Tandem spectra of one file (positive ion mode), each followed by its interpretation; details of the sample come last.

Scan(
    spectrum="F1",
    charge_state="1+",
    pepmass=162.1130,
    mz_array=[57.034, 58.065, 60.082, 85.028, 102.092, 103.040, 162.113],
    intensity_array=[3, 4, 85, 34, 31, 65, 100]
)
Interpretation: The ion is C7H16NO3+. Likely class: Organonitrogen compounds. Retention time: 1.3 min.
Annotated peaks: 162.113 precursor; 103.040 C4H7O3+ loss of C3H9N; 102.092 C5H12NO+ loss of C2H4O2; 85.028 C4H5O2+ loss of C3H11NO; 60.082 C3H10N+ loss of C4H6O3; 58.065 C3H8N+ loss of C4H8O3

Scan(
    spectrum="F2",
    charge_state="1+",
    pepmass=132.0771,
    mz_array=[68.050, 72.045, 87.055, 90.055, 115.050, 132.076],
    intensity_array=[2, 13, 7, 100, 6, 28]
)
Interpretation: Ion C4H10N3O2+, likely [M+H]+ of C4H9N3O2; structure open. Likely class: Carboxylic acids and derivatives. Retention time: 1.3 min.
Possible structures for C4H9N3O2 [M+H]+ (probability): 14% Creatine, CN(CC(=O)O)C(=N)N; 86% other
Annotated peaks: 132.076 precursor; 115.050 C4H7N2O2+ loss of NH3; 90.055 C3H8NO2+ loss of CH2N2; 87.055 C3H7N2O+ loss of CH3NO; 72.045 C3H6NO+ loss of CH4N2O

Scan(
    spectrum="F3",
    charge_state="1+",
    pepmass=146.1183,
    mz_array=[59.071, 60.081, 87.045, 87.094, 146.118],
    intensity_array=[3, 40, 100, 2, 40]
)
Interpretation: The ion is C7H16NO2+. Retention time: 1.4 min.
Annotated peaks: 146.118 precursor; 87.045 C4H7O2+ loss of C3H9N; 60.081 C3H10N+ loss of C4H6O2

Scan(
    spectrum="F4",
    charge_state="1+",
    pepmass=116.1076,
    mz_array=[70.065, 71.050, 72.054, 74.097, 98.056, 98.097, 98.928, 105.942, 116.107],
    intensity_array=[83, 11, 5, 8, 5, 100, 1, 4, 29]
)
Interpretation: The ion is C6H14NO+. Retention time: 1.5 min.
Annotated peaks: 116.107 precursor; 98.097 C6H12N+ loss of H2O; 74.097 C4H12N+ loss of C2H2O; 71.050 C4H7O+ loss of C2H7N; 70.065 C4H8N+ loss of C2H6O

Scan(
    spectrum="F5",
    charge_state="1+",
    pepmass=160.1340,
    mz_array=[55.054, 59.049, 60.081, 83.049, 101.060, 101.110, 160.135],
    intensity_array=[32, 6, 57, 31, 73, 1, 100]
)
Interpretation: The ion is C8H18NO2+. Retention time: 1.7 min.
Annotated peaks: 160.135 precursor; 101.060 C5H9O2+ loss of C3H9N; 83.049 C5H7O+ loss of C3H11NO; 60.081 C3H10N+ loss of C5H8O2; 59.049 C3H7O+ loss of C5H11NO; 55.054 C4H7+ loss of C4H11NO2

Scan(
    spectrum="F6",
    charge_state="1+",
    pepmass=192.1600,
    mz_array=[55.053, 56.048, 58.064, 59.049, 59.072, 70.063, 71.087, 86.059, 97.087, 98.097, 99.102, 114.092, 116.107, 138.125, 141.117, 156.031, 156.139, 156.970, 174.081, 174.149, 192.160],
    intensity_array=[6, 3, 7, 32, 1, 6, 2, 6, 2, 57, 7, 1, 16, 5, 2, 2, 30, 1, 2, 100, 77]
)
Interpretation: Putatively Triisopropanolamine (C9H21NO3, [M+H]+): CC(O)CN(CC(C)O)CC(C)O. Retention time: 1.7 min.
Annotated peaks: 192.160 precursor; 174.149 C9H20NO2+ loss of H2O; 156.139 C9H18NO+ loss of 2 H2O; 116.107 C6H14NO+ loss of C3H8O2; 114.092 C6H12NO+ loss of C3H10O2; 98.097 C6H12N+ loss of C3H10O3; 59.049 C3H7O+ loss of C6H15NO2

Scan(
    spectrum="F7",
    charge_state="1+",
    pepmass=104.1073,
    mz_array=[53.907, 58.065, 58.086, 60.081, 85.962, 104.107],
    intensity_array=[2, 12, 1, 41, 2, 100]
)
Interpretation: The ion is C5H14NO+. Likely class: Organonitrogen compounds. Retention time: 1.8 min.
Annotated peaks: 104.107 precursor; 60.081 C3H10N+ loss of C2H4O; 58.065 C3H8N+ loss of C2H6O

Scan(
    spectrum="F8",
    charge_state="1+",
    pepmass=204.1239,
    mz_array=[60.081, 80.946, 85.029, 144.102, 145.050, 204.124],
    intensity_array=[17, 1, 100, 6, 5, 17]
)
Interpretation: The ion is C9H18NO4+. Likely class: Carboxylic acids and derivatives. Retention time: 1.8 min.
Annotated peaks: 204.124 precursor; 145.050 C6H9O4+ loss of C3H9N; 144.102 C7H14NO2+ loss of C2H4O2; 85.029 C4H5O2+ loss of C5H13NO2; 60.081 C3H10N+ loss of C6H8O4

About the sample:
Organism: Mus musculus
Acquired on: 6545 Q-TOF LC/MS
Extract: chloroform-methanol-water (1:3:1)
Health: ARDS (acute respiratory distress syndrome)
Material: bronchoalveolar lavage fluid
Latitude and longitude as deposited: 40.00 N, 83.02 W
Treatment: LPS, no vesicle treatment
Data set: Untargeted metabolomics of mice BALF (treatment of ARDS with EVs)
